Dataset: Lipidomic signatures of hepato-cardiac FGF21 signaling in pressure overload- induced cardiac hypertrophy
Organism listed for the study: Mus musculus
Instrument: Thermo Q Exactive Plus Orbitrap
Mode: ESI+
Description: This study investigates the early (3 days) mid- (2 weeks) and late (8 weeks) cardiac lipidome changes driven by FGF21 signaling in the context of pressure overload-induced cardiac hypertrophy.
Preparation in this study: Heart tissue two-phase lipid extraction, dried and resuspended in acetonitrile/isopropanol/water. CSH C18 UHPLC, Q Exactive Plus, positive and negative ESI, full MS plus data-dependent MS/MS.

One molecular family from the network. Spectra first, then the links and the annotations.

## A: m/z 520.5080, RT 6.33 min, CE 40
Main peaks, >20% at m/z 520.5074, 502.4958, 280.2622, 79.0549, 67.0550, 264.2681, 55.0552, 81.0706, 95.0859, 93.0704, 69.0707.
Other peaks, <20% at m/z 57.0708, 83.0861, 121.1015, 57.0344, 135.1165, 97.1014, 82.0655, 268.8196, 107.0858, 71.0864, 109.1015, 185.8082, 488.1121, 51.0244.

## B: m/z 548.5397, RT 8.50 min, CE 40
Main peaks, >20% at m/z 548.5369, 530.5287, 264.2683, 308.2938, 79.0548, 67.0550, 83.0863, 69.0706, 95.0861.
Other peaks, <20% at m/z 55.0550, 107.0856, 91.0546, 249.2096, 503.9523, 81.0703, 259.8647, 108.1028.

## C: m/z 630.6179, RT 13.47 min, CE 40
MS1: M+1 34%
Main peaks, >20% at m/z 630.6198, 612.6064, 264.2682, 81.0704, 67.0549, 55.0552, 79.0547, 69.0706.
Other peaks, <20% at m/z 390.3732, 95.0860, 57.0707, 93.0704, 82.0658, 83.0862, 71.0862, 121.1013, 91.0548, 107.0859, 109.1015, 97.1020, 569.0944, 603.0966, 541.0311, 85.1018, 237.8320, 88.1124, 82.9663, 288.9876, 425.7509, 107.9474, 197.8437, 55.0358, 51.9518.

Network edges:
C vs B: delta m/z 82.0782, +C6H10
B vs A: delta m/z 28.0317, +C2H4

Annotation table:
B: Cer 18:1;O2/18:0, C36H71NO3, [M+H-H2O]+; ceramide by its class-specific fragments. Double-bond positions are not determined.
C: ceramide; Cer 18:1;O2/24:1; C42H81NO3; [M+H-H2O]+.
A: Cer 18:1;O2/16:0, C34H67NO3, [M+H-H2O]+; ceramide by its class-specific fragments. Double-bond positions are not determined.
